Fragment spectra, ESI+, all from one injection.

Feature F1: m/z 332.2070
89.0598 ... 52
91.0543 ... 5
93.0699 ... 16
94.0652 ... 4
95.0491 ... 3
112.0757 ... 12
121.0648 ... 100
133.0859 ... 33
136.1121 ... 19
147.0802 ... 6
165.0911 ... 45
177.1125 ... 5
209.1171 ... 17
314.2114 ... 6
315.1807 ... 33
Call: Composition C16H30NO6+; not identified further. Class: Phenol ethers. Eluted at 387 s.
Peak assignments: 89.0598 C4H9O2+; 91.0543 C7H7+; 93.0699 C7H9+; 121.0648 C8H9O+; 133.0859 C6H13O3+; 147.0802 C10H11O+; 165.0911 C10H13O2+; 177.1125 C8H17O4+; 315.1807 C16H27O6+ loss of NH3

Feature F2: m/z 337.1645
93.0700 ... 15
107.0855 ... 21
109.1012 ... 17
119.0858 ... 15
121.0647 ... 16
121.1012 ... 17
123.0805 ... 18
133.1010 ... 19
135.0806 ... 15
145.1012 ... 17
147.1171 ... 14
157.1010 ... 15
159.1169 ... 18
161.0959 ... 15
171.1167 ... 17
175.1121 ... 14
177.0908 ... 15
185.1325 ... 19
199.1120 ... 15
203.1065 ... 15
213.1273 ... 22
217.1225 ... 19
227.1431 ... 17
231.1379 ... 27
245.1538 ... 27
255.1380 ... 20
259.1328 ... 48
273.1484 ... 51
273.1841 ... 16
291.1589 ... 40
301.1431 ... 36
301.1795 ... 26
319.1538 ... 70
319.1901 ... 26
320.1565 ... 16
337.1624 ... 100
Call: No confident match or formula. Eluted at 418 s.

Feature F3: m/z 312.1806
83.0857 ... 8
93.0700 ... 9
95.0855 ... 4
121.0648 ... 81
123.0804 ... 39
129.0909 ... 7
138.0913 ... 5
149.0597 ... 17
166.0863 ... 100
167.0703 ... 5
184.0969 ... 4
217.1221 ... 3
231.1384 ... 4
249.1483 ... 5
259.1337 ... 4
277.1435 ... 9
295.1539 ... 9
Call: Composition C16H26NO5+; not identified further. Eluted at 423 s.
Peak assignments: 83.0857 C6H11+; 93.0700 C7H9+; 121.0648 C8H9O+; 129.0909 C7H13O2+; 149.0597 C9H9O2+; 166.0863 C9H12NO2+; 167.0703 C9H11O3+; 231.1384 C15H19O2+ loss of CH7NO3; 249.1483 C15H21O3+ loss of CH5NO2; 277.1435 C16H21O4+ loss of H2O + NH3; 295.1539 C16H23O5+ loss of NH3

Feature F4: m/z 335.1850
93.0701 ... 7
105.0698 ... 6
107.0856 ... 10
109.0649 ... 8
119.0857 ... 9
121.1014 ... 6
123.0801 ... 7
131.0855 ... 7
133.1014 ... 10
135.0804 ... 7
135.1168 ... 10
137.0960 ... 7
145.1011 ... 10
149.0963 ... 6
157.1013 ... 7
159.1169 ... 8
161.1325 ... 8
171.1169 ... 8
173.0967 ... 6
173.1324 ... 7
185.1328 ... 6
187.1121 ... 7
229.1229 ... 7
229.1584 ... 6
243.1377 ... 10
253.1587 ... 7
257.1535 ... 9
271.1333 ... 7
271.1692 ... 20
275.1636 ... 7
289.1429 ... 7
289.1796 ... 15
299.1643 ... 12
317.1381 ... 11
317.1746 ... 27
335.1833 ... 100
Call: Not annotated. Eluted at 435 s.

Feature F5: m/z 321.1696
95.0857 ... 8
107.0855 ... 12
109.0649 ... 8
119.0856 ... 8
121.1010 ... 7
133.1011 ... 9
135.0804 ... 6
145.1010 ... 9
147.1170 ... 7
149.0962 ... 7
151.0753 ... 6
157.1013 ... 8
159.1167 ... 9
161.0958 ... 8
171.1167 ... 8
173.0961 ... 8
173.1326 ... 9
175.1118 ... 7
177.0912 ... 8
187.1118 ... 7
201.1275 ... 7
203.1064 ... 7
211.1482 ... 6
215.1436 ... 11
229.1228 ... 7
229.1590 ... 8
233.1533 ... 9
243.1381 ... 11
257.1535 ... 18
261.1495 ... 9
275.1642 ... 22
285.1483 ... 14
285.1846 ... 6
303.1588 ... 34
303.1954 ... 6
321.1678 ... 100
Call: Not annotated. Eluted at 437 s.

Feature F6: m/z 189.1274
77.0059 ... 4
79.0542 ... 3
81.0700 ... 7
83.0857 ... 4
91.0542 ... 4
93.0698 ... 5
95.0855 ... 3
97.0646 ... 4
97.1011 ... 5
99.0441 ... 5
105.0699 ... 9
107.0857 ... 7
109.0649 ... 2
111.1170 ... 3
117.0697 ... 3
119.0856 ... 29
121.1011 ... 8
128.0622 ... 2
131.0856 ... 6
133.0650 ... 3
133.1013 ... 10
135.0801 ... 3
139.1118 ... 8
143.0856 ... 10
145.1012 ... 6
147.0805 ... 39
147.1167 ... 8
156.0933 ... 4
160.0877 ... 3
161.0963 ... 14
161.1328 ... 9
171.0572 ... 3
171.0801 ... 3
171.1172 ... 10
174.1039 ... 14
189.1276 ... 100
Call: Composition C13H17O+; not identified further. Eluted at 437 s.
Peak assignments: 79.0542 C6H7+; 81.0700 C6H9+; 83.0857 C6H11+; 91.0542 C7H7+ loss of C6H10O; 93.0698 C7H9+ loss of C6H8O; 95.0855 C7H11+ loss of C6H6O; 97.0646 C6H9O+ loss of C7H8; 97.1011 C7H13+ loss of C6H4O; 105.0699 C8H9+ loss of C5H8O; 107.0857 C8H11+ loss of C5H6O; 109.0649 C7H9O+ loss of C6H8; 117.0697 C9H9+ loss of C4H8O; 119.0856 C9H11+ loss of C4H6O; 121.1011 C9H13+ loss of C4H4O; 131.0856 C10H11+ loss of C3H6O; 133.0650 C9H9O+ loss of C4H8; 133.1013 C10H13+ loss of C3H4O; 135.0801 C9H11O+ loss of C4H6; 139.1118 C9H15O+ loss of C4H2; 143.0856 C11H11+ loss of C2H6O; 145.1012 C11H13+ loss of C2H4O; 147.0805 C10H11O+ loss of C3H6; 147.1167 C11H15+ loss of C2H2O; 156.0933 C12H12+•; 161.0963 C11H13O+ loss of C2H4; 161.1328 C12H17+ loss of CO; 171.1172 C13H15+ loss of H2O; 174.1039 C12H14O+•; 189.1276 C13H17O+ precursor

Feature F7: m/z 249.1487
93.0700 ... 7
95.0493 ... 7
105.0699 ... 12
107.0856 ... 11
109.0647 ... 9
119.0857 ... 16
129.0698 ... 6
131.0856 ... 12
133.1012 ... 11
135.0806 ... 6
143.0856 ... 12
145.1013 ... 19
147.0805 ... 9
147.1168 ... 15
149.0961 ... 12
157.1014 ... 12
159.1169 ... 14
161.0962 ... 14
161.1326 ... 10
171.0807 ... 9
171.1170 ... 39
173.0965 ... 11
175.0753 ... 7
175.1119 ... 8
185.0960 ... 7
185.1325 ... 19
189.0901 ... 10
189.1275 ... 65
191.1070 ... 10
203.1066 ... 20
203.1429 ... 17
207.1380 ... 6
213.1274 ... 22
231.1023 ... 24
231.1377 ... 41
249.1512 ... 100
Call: [M+H]+ of C15H20O3. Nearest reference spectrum parthenolide, C=C1C(=O)OC2C1CCC(C)=CCCC1(C)OC21; the fit is partial, so an isomer is as likely. Could also be Damsin (C=C1C(=O)OC2C1CCC(C)C1CCC(=O)C12C). Compound class: Lipids and lipid-like molecules > Prenol lipids. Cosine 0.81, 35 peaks. Eluted at 445 s.
Peak assignments: 93.0700 C7H9+; 105.0699 C8H9+; 107.0856 C8H11+; 109.0647 C7H9O+; 119.0857 C9H11+; 129.0698 C10H9+; 131.0856 C10H11+; 133.1012 C10H13+; 143.0856 C11H11+; 145.1013 C11H13+; 147.0805 C10H11O+; 147.1168 C11H15+; 157.1014 C12H13+ loss of C3H8O3; 159.1169 C12H15+ loss of C3H6O3; 161.0962 C11H13O+ loss of C4H8O2; 161.1326 C12H17+ loss of C3H4O3; 171.0807 C12H11O+ loss of C3H10O2; 171.1170 C13H15+ loss of C2H6O3; 173.0965 C12H13O+ loss of C3H8O2; 175.0753 C11H11O2+ loss of C4H10O; 175.1119 C12H15O+ loss of C3H6O2; 185.1325 C14H17+ loss of CH2O2 + H2O; 189.0901 C12H13O2+ loss of C3H8O; 189.1275 C13H17O+ loss of C2H4O2; 191.1070 C12H15O2+ loss of C3H6O; 203.1066 C13H15O2+ loss of C2H6O; 203.1429 C14H19O+ loss of CH2O2; 213.1274 C15H17O+ loss of 2 H2O; 231.1377 C15H19O2+ loss of H2O; 249.1512 C15H21O3+ precursor

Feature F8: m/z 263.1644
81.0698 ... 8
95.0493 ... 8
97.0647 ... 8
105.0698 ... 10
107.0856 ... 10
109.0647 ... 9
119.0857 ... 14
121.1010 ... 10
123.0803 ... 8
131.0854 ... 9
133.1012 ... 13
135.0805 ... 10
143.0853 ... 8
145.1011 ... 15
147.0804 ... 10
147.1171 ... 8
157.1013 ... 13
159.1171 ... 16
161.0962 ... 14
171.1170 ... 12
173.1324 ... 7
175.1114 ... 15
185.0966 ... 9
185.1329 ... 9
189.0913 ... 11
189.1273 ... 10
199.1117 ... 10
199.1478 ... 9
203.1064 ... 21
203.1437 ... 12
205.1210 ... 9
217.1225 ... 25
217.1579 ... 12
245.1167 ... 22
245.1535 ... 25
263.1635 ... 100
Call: Composition C16H23O3+; not identified further. Eluted at 458 s.
Peak assignments: 81.0698 C6H9+; 95.0493 C6H7O+; 97.0647 C6H9O+; 105.0698 C8H9+; 107.0856 C8H11+; 109.0647 C7H9O+; 119.0857 C9H11+; 121.1010 C9H13+; 131.0854 C10H11+; 133.1012 C10H13+; 135.0805 C9H11O+; 143.0853 C11H11+; 145.1011 C11H13+; 147.0804 C10H11O+; 147.1171 C11H15+; 157.1013 C12H13+; 159.1171 C12H15+; 161.0962 C11H13O+; 171.1170 C13H15+ loss of C3H8O3; 173.1324 C13H17+ loss of C3H6O3; 175.1114 C12H15O+ loss of C4H8O2; 185.0966 C13H13O+ loss of C3H10O2; 185.1329 C14H17+ loss of C2H6O3; 189.0913 C12H13O2+ loss of C4H10O; 189.1273 C13H17O+ loss of C3H6O2; 199.1117 C14H15O+ loss of C2H8O2; 199.1478 C15H19+ loss of CH2O2 + H2O; 203.1064 C13H15O2+ loss of C3H8O; 203.1437 C14H19O+ loss of C2H4O2; 217.1225 C14H17O2+ loss of C2H6O; 217.1579 C15H21O+ loss of CH2O2; 245.1535 C16H21O2+ loss of H2O; 263.1635 C16H23O3+ precursor

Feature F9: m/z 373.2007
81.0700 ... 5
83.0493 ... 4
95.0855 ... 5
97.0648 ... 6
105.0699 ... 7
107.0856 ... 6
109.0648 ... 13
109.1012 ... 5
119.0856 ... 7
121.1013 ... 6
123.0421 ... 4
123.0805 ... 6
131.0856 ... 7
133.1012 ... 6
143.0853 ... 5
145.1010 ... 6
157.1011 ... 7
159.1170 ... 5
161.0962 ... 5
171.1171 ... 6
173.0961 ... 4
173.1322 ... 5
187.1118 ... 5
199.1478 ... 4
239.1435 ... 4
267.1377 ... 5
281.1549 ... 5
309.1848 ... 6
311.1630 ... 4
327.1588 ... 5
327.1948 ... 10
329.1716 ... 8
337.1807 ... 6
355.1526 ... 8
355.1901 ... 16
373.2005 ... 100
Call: Composition C22H29O5+; not identified further. Eluted at 464 s.
Peak assignments: 81.0700 C6H9+; 83.0493 C5H7O+; 95.0855 C7H11+; 97.0648 C6H9O+; 105.0699 C8H9+; 107.0856 C8H11+; 109.0648 C7H9O+; 109.1012 C8H13+; 119.0856 C9H11+; 121.1013 C9H13+; 131.0856 C10H11+; 133.1012 C10H13+; 143.0853 C11H11+; 145.1010 C11H13+; 157.1011 C12H13+; 159.1170 C12H15+; 161.0962 C11H13O+; 171.1171 C13H15+; 173.0961 C12H13O+; 173.1322 C13H17+; 187.1118 C13H15O+; 199.1478 C15H19+; 239.1435 C17H19O+; 267.1377 C18H19O2+; 309.1848 C21H25O2+ loss of CH2O2 + H2O; 327.1588 C20H23O4+ loss of C2H6O; 327.1948 C21H27O3+ loss of CH2O2; 337.1807 C22H25O3+ loss of 2 H2O; 355.1901 C22H27O4+ loss of H2O; 373.2005 C22H29O5+ precursor

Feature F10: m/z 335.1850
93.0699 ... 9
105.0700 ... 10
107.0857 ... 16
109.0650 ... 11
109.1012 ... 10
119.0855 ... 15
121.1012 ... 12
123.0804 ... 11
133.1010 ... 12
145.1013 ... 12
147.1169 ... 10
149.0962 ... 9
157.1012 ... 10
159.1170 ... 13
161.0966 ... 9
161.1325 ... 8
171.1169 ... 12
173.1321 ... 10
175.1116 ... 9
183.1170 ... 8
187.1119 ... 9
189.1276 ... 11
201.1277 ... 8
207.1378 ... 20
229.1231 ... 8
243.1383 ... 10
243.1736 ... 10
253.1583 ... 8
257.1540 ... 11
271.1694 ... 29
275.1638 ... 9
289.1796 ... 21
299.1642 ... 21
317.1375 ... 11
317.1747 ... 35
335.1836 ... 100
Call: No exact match. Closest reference: a known compound, CC1C(=O)OC2C1CCC1(C)C(=O)C(=O)C(O)C(C)C21 ([M+H]+ 281.1384), shifted by +54.0470 (+C4H6). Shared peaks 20, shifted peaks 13. So [M+H]+ of C19H26O5. The formula is firmer than the structure. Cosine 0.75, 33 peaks. Eluted at 466 s.
Peak assignments: 93.0699 C7H9+; 105.0700 C8H9+; 107.0857 C8H11+; 109.0650 C7H9O+; 119.0855 C9H11+; 121.1012 C9H13+; 133.1010 C10H13+; 145.1013 C11H13+; 147.1169 C11H15+; 149.0962 C10H13O+; 157.1012 C12H13+; 159.1170 C12H15+; 161.0966 C11H13O+; 161.1325 C12H17+; 171.1169 C13H15+; 173.1321 C13H17+; 175.1116 C12H15O+; 183.1170 C14H15+; 189.1276 C13H17O+; 201.1277 C14H17O+; 207.1378 C13H19O2+; 229.1231 C15H17O2+; 243.1383 C16H19O2+ loss of C3H8O3; 243.1736 C17H23O+ loss of C2H4O4; 253.1583 C18H21O+ loss of CH6O4; 271.1694 C18H23O2+ loss of CH2O2 + H2O; 289.1796 C18H25O3+ loss of CH2O2; 299.1642 C19H23O3+ loss of 2 H2O; 317.1747 C19H25O4+ loss of H2O; 335.1836 C19H27O5+ precursor

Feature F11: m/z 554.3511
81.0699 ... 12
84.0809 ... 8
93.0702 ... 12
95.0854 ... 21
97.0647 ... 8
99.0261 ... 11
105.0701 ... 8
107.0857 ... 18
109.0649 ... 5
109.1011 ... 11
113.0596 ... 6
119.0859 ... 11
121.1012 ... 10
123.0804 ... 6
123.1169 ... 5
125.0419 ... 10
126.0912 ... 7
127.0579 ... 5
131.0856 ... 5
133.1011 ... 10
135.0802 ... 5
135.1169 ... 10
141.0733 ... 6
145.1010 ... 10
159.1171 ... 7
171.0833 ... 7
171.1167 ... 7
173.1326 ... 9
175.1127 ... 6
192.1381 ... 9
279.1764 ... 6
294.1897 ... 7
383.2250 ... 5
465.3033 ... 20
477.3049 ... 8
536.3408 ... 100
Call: Tentative composition C30H52NO6S+. Eluted at 469 s.
Peak assignments: 81.0699 C6H9+; 84.0809 C5H10N+; 93.0702 C7H9+; 95.0854 C7H11+; 97.0647 C6H9O+; 99.0261 C5H7S+; 105.0701 C8H9+; 107.0857 C8H11+; 109.0649 C7H9O+; 109.1011 C8H13+; 113.0596 C6H9O2+; 119.0859 C9H11+; 121.1012 C9H13+; 123.1169 C9H15+; 125.0419 C7H9S+; 126.0912 C7H12NO+; 127.0579 C7H11S+; 131.0856 C10H11+; 133.1011 C10H13+; 135.0802 C9H11O+; 135.1169 C10H15+; 141.0733 C8H13S+; 145.1010 C11H13+; 159.1171 C12H15+; 171.0833 C9H15OS+; 171.1167 C13H15+; 173.1326 C13H17+; 175.1127 C12H15O+; 192.1381 C12H18NO+; 294.1897 C17H28NOS+; 383.2250 C21H35O4S+; 465.3033 C27H45O4S+ loss of C3H7NO2; 477.3049 C28H45O4S+ loss of C2H7NO2; 536.3408 C30H50NO5S+ loss of H2O

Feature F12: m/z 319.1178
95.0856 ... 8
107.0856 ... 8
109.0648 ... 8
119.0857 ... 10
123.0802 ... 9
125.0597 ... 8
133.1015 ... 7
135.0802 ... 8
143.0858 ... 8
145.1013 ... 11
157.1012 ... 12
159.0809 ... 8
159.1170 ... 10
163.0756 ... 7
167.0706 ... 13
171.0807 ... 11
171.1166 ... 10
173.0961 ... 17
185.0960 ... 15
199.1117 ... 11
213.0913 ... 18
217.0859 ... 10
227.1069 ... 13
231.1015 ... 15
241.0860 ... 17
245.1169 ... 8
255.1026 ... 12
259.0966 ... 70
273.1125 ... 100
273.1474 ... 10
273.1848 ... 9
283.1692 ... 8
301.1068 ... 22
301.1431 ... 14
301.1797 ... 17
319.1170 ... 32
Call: C17H19O6+; most likely C17H18O6 as [M+H]+. No structure assigned. Eluted at 479 s.
Peak assignments: 95.0856 C7H11+; 107.0856 C8H11+; 109.0648 C7H9O+; 119.0857 C9H11+; 125.0597 C7H9O2+; 133.1015 C10H13+; 135.0802 C9H11O+; 143.0858 C11H11+; 145.1013 C11H13+; 157.1012 C12H13+; 159.0809 C11H11O+; 159.1170 C12H15+; 163.0756 C10H11O2+; 167.0706 C9H11O3+; 171.0807 C12H11O+; 171.1166 C13H15+; 173.0961 C12H13O+; 185.0960 C13H13O+; 199.1117 C14H15O+; 213.0913 C14H13O2+; 217.0859 C13H13O3+; 227.1069 C15H15O2+ loss of C2H4O4; 231.1015 C14H15O3+ loss of C3H4O3; 241.0860 C15H13O3+ loss of C2H6O3; 245.1169 C15H17O3+ loss of C2H2O3; 255.1026 C16H15O3+ loss of CH2O2 + H2O; 259.0966 C15H15O4+ loss of C2H4O2; 273.1125 C16H17O4+ loss of CH2O2; 301.1068 C17H17O5+ loss of H2O; 319.1170 C17H19O6+ precursor

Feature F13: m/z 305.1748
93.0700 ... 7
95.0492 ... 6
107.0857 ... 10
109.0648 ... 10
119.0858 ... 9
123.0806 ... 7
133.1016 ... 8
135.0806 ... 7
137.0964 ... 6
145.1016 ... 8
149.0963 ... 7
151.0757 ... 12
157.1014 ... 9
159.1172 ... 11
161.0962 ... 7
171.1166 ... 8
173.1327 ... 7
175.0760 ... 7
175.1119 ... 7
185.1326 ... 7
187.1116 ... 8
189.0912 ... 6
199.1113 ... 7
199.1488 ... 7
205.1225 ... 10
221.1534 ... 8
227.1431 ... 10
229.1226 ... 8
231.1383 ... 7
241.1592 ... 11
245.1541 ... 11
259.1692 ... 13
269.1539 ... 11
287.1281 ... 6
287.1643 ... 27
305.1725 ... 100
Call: Unassigned. Eluted at 482 s.

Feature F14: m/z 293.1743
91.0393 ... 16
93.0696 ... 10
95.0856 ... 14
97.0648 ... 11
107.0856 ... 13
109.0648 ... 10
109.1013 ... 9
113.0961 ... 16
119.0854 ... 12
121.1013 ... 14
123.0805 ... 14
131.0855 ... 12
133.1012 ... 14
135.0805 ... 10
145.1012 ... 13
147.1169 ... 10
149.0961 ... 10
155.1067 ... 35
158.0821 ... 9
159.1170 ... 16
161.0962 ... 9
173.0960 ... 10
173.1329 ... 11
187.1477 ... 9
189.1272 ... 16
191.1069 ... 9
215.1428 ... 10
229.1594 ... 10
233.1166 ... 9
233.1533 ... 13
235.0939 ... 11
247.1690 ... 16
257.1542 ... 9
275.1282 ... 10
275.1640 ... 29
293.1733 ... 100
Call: Composition C17H25O4+; not identified further. Eluted at 488 s.
Peak assignments: 91.0393 C3H7O3+; 93.0696 C7H9+; 95.0856 C7H11+; 97.0648 C6H9O+; 107.0856 C8H11+; 109.0648 C7H9O+; 109.1013 C8H13+; 113.0961 C7H13O+; 119.0854 C9H11+; 121.1013 C9H13+; 131.0855 C10H11+; 133.1012 C10H13+; 135.0805 C9H11O+; 145.1012 C11H13+; 147.1169 C11H15+; 149.0961 C10H13O+; 155.1067 C9H15O2+; 159.1170 C12H15+; 161.0962 C11H13O+; 173.0960 C12H13O+; 173.1329 C13H17+; 187.1477 C14H19+; 189.1272 C13H17O+; 191.1069 C12H15O2+; 215.1428 C15H19O+ loss of C2H6O3; 229.1594 C16H21O+ loss of CH2O2 + H2O; 233.1166 C14H17O3+ loss of C3H8O; 233.1533 C15H21O2+ loss of C2H4O2; 247.1690 C16H23O2+ loss of CH2O2; 257.1542 C17H21O2+ loss of 2 H2O; 275.1640 C17H23O3+ loss of H2O; 293.1733 C17H25O4+ precursor

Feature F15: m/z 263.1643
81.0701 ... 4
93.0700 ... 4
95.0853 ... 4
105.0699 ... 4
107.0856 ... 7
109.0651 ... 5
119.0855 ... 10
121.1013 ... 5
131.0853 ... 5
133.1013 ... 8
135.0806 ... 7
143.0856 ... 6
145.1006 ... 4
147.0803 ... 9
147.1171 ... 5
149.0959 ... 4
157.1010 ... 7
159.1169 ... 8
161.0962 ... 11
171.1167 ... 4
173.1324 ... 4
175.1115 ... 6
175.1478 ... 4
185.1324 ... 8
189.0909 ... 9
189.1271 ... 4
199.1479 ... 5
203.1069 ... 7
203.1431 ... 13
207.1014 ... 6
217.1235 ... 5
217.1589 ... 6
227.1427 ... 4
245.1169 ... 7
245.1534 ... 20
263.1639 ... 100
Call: Composition C16H23O3+; not identified further. Eluted at 492 s.
Peak assignments: 81.0701 C6H9+; 93.0700 C7H9+; 95.0853 C7H11+; 105.0699 C8H9+; 107.0856 C8H11+; 109.0651 C7H9O+; 119.0855 C9H11+; 121.1013 C9H13+; 131.0853 C10H11+; 133.1013 C10H13+; 135.0806 C9H11O+; 143.0856 C11H11+; 145.1006 C11H13+; 147.0803 C10H11O+; 147.1171 C11H15+; 149.0959 C10H13O+; 157.1010 C12H13+; 159.1169 C12H15+; 161.0962 C11H13O+; 171.1167 C13H15+ loss of C3H8O3; 173.1324 C13H17+ loss of C3H6O3; 175.1115 C12H15O+ loss of C4H8O2; 175.1478 C13H19+ loss of C3H4O3; 185.1324 C14H17+ loss of C2H6O3; 189.0909 C12H13O2+ loss of C4H10O; 189.1271 C13H17O+ loss of C3H6O2; 199.1479 C15H19+ loss of CH2O2 + H2O; 203.1069 C13H15O2+ loss of C3H8O; 203.1431 C14H19O+ loss of C2H4O2; 207.1014 C12H15O3+ loss of C4H8; 217.1589 C15H21O+ loss of CH2O2; 227.1427 C16H19O+ loss of 2 H2O; 245.1534 C16H21O2+ loss of H2O; 263.1639 C16H23O3+ precursor

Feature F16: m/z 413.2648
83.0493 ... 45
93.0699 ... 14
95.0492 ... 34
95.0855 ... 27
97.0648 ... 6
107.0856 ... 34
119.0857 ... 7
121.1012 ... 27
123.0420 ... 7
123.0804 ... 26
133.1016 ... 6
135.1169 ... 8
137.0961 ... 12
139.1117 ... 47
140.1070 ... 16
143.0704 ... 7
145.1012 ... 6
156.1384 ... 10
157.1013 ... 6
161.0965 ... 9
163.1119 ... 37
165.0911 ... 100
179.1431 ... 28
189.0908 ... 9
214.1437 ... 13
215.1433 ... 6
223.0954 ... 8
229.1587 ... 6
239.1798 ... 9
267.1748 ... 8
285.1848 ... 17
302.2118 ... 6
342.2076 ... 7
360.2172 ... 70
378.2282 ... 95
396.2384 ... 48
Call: Composition C21H37N2O6+; not identified further. Eluted at 494 s.
Peak assignments: 83.0493 C5H7O+; 93.0699 C7H9+; 95.0492 C6H7O+; 95.0855 C7H11+; 97.0648 C6H9O+; 107.0856 C8H11+; 119.0857 C9H11+; 121.1012 C9H13+; 133.1016 C10H13+; 135.1169 C10H15+; 137.0961 C9H13O+; 139.1117 C9H15O+; 140.1070 C8H14NO+; 143.0704 C7H11O3+; 145.1012 C11H13+; 156.1384 C9H18NO+; 157.1013 C12H13+; 161.0965 C11H13O+; 163.1119 C11H15O+; 165.0911 C10H13O2+; 179.1431 C12H19O+; 189.0908 C12H13O2+; 214.1437 C11H20NO3+; 215.1433 C15H19O+; 239.1798 C18H23+; 267.1748 C19H23O+; 285.1848 C19H25O2+; 302.2118 C19H28NO2+; 342.2076 C21H28NO3+ loss of H9NO3; 360.2172 C21H30NO4+ loss of 2 H2O + NH3; 378.2282 C21H32NO5+ loss of H2O + NH3; 396.2384 C21H34NO6+ loss of NH3

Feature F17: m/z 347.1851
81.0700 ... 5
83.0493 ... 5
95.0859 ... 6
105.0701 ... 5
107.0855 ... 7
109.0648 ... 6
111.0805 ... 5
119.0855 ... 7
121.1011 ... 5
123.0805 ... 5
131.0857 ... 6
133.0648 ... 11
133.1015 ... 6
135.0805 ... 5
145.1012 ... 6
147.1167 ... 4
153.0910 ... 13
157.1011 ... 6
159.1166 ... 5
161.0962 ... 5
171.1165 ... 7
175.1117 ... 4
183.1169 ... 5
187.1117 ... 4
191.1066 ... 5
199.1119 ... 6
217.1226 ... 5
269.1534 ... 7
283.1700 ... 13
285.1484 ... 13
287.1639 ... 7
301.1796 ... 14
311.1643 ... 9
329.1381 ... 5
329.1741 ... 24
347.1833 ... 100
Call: No confident match or formula. Eluted at 497 s.

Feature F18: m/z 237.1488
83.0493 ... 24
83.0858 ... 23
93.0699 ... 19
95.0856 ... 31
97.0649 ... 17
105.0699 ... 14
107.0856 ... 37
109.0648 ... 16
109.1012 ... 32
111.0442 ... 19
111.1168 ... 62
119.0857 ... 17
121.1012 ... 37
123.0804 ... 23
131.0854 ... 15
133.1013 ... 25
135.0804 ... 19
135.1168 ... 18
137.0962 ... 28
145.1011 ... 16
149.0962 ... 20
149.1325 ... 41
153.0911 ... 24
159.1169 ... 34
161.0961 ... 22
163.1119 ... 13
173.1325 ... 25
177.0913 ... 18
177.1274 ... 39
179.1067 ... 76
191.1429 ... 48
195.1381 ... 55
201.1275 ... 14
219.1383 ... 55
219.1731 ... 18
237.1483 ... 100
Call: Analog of 6-Oxocativic acid (CC1=CC(=O)C2C(C)(C)CCCC2(C)C1CCC(C)CC(=O)O); mass difference -84.0939, -C6H12. 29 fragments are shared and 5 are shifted. Likely C14H20O3, observed as [M+H]+. The formula is firmer than the structure. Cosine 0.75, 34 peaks. Eluted at 498 s.
Peak assignments: 83.0858 C6H11+; 93.0699 C7H9+; 95.0856 C7H11+; 97.0649 C6H9O+; 105.0699 C8H9+; 107.0856 C8H11+; 109.0648 C7H9O+; 109.1012 C8H13+; 111.1168 C8H15+; 119.0857 C9H11+; 121.1012 C9H13+; 131.0854 C10H11+; 133.1013 C10H13+; 135.0804 C9H11O+; 135.1168 C10H15+; 137.0962 C9H13O+; 145.1011 C11H13+ loss of C3H8O3; 149.0962 C10H13O+ loss of C4H8O2; 149.1325 C11H17+ loss of C3H4O3; 159.1169 C12H15+ loss of C2H6O3; 163.1119 C11H15O+ loss of C3H6O2; 173.1325 C13H17+ loss of CH2O2 + H2O; 177.1274 C12H17O+ loss of C2H4O2; 179.1067 C11H15O2+ loss of C3H6O; 191.1429 C13H19O+ loss of CH2O2; 201.1275 C14H17O+ loss of 2 H2O; 219.1383 C14H19O2+ loss of H2O; 237.1483 C14H21O3+ precursor

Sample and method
Source given for the study: environmental samples
MS platform: Q Exactive
Material: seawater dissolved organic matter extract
Setting: dark incubation experiment
Extract: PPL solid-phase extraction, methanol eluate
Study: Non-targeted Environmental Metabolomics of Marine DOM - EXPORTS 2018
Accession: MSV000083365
